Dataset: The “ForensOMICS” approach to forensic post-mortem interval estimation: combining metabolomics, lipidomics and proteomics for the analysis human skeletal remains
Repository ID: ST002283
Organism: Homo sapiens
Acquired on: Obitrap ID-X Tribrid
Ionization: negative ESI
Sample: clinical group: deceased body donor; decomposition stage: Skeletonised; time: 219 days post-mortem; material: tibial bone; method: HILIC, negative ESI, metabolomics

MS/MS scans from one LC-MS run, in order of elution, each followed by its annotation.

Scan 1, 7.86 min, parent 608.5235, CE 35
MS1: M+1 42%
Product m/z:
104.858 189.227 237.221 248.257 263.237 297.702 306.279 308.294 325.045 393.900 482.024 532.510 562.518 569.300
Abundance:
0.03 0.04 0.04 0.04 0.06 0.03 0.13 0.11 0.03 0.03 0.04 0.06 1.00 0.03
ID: Ion formula C37H70NO5-; adduct and structure open. Confidence 1.00.
Fragment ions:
- 263.237 C18H31O-
- 306.279 C20H36NO-
- 308.294 C20H38NO-
- 532.510 C35H66NO2- (loss of C2H4O3)
- 562.518 C36H68NO3- (loss of CH2O2)

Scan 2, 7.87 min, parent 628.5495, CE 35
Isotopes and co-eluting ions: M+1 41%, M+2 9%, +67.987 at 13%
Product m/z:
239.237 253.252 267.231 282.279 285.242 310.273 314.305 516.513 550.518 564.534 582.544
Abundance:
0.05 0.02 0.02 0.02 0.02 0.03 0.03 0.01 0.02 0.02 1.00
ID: Ion formula C37H74NO6-; adduct and structure open. Class: Sphingolipids. Confidence 1.00.
Fragment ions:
- 239.237 C16H31O-
- 582.544 C36H72NO4- (loss of CH2O2)

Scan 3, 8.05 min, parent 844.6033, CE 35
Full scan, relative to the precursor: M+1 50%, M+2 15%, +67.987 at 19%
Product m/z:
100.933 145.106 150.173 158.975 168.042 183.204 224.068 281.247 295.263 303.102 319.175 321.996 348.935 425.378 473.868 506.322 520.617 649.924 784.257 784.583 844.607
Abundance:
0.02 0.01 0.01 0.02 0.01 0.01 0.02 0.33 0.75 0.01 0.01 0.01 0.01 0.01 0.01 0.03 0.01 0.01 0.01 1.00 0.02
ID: PC 18:1_19:1, C45H86NO8P, [M+HCOO]-; phosphatidylcholine by its class-specific fragments. Double-bond positions are not determined.
Fragment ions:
- 281.247 C18H33O2-
- 295.263 C19H35O2-
- 784.583 C44H83NO8P- (loss of C2H4O2)
- 844.607 C46H87NO10P- (precursor)

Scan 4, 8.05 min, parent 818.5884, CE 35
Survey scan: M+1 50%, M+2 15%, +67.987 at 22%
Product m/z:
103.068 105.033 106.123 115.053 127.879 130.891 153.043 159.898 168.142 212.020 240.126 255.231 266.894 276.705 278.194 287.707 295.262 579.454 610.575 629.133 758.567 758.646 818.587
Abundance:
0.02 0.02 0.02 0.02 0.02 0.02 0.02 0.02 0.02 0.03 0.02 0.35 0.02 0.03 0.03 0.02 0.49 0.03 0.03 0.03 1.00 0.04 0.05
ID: Level 3: PC 16:0_19:1 | C43H84NO8P | [M+HCOO]-.
Fragment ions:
- 255.231 C16H31O2-
- 295.262 C19H35O2-
- 758.567 C42H81NO8P- (loss of C2H4O2)
- 818.587 C44H85NO10P- (precursor)

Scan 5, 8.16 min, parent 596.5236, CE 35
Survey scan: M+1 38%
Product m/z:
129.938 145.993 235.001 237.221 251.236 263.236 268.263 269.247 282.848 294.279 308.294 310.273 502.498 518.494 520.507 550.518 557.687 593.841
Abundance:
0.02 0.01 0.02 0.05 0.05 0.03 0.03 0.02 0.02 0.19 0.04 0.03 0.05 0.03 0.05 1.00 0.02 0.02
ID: C35H69NO3, [M+HCOO]-: Cer 35:1;O2 or an isomer (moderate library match). Sum composition; the individual chains are not resolved. Compound class: ceramide.
Fragment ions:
- 237.221 C16H29O-
- 251.236 C17H31O-
- 263.236 C18H31O-
- 268.263 C17H34NO-
- 294.279 C19H36NO-
- 310.273 C19H36NO2-
- 502.498 C34H64NO- (loss of C2H6O4)
- 520.507 C34H66NO2- (loss of C2H4O3)
- 550.518 C35H68NO3- (loss of CH2O2)

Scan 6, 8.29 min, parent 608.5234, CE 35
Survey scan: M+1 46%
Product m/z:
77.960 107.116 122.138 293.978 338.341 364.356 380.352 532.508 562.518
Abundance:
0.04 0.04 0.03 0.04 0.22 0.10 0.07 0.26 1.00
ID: Ion formula C37H70NO5-; adduct and structure open. Confidence 1.00.
Fragment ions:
- 338.341 C22H44NO-
- 364.356 C24H46NO-
- 380.352 C24H46NO2-
- 532.508 C35H66NO2- (loss of C2H4O3)
- 562.518 C36H68NO3- (loss of CH2O2)

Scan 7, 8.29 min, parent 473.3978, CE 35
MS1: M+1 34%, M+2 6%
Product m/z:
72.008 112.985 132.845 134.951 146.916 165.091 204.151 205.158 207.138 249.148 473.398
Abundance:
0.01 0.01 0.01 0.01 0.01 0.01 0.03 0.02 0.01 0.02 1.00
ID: Likely formula C31H54O3 ([M-H]-, ion C31H53O3-). Class: Benzene and substituted derivatives. Confidence 0.93.
Chance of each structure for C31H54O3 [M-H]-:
- hexadecyl 3,5-ditert-butyl-4-hydroxybenzoate, CCCCCCCCCCCCCCCCOC(=O)c1cc(C(C)(C)C)c(O)c(C(C)(C)C)c1: 31%
- something else: 69%
Fragment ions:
- 165.091 C10H13O2-
- 205.158 C14H21O-
- 207.138 C13H19O2-
- 249.148 C15H21O3-
- 473.398 C31H53O3- (precursor)

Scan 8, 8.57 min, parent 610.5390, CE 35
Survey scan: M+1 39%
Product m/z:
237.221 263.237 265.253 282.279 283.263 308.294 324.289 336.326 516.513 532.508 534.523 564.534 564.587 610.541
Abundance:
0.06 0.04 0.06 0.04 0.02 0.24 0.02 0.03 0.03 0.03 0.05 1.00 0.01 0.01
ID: Ion formula C37H72NO5-; adduct and structure open. Class: Sphingolipids. Confidence 1.00.
Fragment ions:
- 237.221 C16H29O-
- 265.253 C18H33O-
- 282.279 C18H36NO-
- 308.294 C20H38NO-
- 534.523 C35H68NO2- (loss of C2H4O3)
- 564.534 C36H70NO3- (loss of CH2O2)
- 610.541 C37H72NO5- (precursor)
